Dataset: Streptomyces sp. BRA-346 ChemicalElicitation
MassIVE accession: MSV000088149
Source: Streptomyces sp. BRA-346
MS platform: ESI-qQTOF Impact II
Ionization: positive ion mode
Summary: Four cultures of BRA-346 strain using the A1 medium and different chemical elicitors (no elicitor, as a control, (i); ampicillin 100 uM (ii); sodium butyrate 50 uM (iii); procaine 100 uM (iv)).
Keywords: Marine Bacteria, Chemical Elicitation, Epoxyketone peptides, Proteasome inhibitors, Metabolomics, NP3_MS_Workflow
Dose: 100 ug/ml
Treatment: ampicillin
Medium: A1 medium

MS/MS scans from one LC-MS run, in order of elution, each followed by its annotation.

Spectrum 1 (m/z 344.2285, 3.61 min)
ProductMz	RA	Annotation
133.087	100	C6H13O3+ (*CCOCCOCCO)
89.060	85	C4H9O2+ (*CCOCCO)
177.113	38	C8H17O4+ (*CCOCCOCCOCCO)
327.201	19	C14H31O8+ loss of NH3
239.151	7	C10H23O6+ (*OCCOCCOCCOCCOCCO)
107.073	5
176.979	5
Assignment: Best structure, with high confidence: heptaethylene glycol, OCCOCCOCCOCCOCCOCCOCCO (C14H30O8, [M+NH4]+). Class: Organooxygen compounds. Estimated probability 0.95.
Ranked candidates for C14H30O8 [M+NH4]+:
heptaethylene glycol, OCCOCCOCCOCCOCCOCCOCCO: 0.95
not listed: 0.05

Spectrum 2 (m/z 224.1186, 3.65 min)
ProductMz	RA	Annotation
224.119	100	C14H14N3+ precursor
146.072	15	C8H8N3+ loss of C6H6
164.083	12
119.061	11	C7H7N2+
92.049	5	C6H6N+
154.993	3
78.034	2	C5H4N+
105.046	2	C6H5N2+
91.056	2
144.989	2
143.121	1
167.074	1
165.053	1
93.057	1
100.113	1
168.081	1	C12H10N+ loss of C2H4N2
Assignment: The ion is C14H14N3+. Estimated probability 0.98.

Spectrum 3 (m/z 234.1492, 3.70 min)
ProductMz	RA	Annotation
234.149	100	C14H20NO2+ precursor
147.104	44	C10H13N+•
216.139	38	C14H18NO+ loss of H2O
119.073	29	C8H9N+•
188.143	12	C13H18N+ loss of CH2O2
160.112	9	C11H14N+ loss of C3H6O2
120.045	8	C7H6NO+
146.098	8	C10H12N+ loss of C4H8O2
173.120	6	C12H15N+•
120.075	5
157.077	4
172.115	4
Assignment: The ion is C14H20NO2+. Estimated probability 1.00.

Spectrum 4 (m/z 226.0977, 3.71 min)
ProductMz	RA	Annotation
181.077	100	C12H9N2+ loss of CH3NO
154.065	30	C11H8N+ loss of C2H4N2O
155.062	15	C10H7N2+ loss of C3H5NO
226.097	14	C13H12N3O+ precursor
182.080	8
198.104	8	C12H12N3+ loss of CO
127.055	5	C10H7+ loss of C3H5N3O
153.056	4
128.050	3
147.092	3
179.062	3
100.114	3
149.072	3
143.117	2
Assignment: Ion C13H12N3O+, likely [M+H]+ of C13H11N3O; structure open. Estimated probability 0.89.

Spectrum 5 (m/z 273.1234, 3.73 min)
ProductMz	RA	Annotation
273.124	100	C15H17N2O3+ precursor
182.084	34	C12H10N2+•
195.092	16	C13H11N2+ loss of C2H6O3
255.113	12	C15H15N2O2+ loss of H2O
181.076	9	C12H9N2+ loss of C3H8O3
154.066	7	C11H8N+
237.103	4
183.089	4
115.055	3	C9H7+
207.093	3
209.108	3
206.084	3
123.117	2
168.069	2
196.095	2
155.073	2
58.066	2
81.071	2
193.075	2
256.114	1
225.104	1
167.063	1
Assignment: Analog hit: Velnacrine | Nc1c2c(nc3ccccc13)CCCC2O | [M+H]+ | delta +58.0055 | +C2H2O2. So [M+H]+ of C15H16N2O3. The formula is firmer than the structure.

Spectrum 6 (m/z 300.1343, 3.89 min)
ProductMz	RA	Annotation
255.113	100	C15H15N2O2+ loss of CH3NO
300.135	67	C16H18N3O3+ precursor
182.084	57	C12H10N2+•
209.108	44	C14H13N2+ loss of C2H5NO3
283.108	36	C16H15N2O3+ loss of NH3
195.092	22	C13H11N2+
181.076	22	C12H9N2+
256.117	12
183.088	6
237.103	5	C15H13N2O+ loss of CH5NO2
210.111	4
154.065	4	C11H8N+
284.112	4
86.097	4
207.092	4
196.098	3
Assignment: Ion C16H18N3O3+, likely [M+H]+ of C16H17N3O3; structure open. Estimated probability 0.75.

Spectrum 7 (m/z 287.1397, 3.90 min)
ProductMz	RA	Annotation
269.129	100	C16H17N2O2+ loss of H2O
287.139	31	C16H19N2O3+ precursor
182.085	19	C12H10N2+•
193.078	18
207.093	16	C14H11N2+ loss of C2H8O3
206.084	16
270.132	15
209.107	9
219.093	8	C15H11N2+ loss of CH8O3
183.087	6
210.114	6	C11H16NO3+ loss of C5H3N
208.105	5
181.077	5	C12H9N2+
251.118	5	C16H15N2O+ loss of 2 H2O
196.099	4	C10H14NO3+ loss of C6H5N
211.143	3
234.114	3
112.077	3
115.055	3
168.068	3
Assignment: Ion C16H19N2O3+, likely [M+H]+ of C16H18N2O3; structure open. Class: Harmala alkaloids. Estimated probability 0.96.
Ranked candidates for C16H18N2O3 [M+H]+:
5-(9H-pyrido[3,4-b]indol-1-yl)pentane-1,2,5-triol, OCC(O)CCC(O)c1nccc2c1[nH]c1ccccc12 (in silico): 0.07
CC(C(O)CO)C(O)c1nccc2c1[nH]c1ccccc12 (in silico): 0.05
OCC(O)C(O)CCc1nccc2c1[nH]c1ccccc12 (in silico): 0.03
not listed: 0.85

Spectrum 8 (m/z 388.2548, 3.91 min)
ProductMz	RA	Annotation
133.087	100	C6H13O3+ (*CCOCCOCCO)
89.060	60	C4H9O2+ (*CCOCCO)
371.228	34	C16H35O9+ loss of NH3
177.113	32	C8H17O4+ (*CCOCCOCCOCCO)
45.034	7	C2H5O+
134.091	7
372.229	6
221.140	6
327.202	3
283.174	3
107.072	2
373.229	2
265.164	2
131.071	2
Assignment: Best structure, with high confidence: Octaethylene glycol, OCCOCCOCCOCCOCCOCCOCCOCCO (C16H34O9, [M+NH4]+). Estimated probability 0.90.
Ranked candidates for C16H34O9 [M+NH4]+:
Octaethylene glycol, OCCOCCOCCOCCOCCOCCOCCOCCO: 0.90
not listed: 0.10
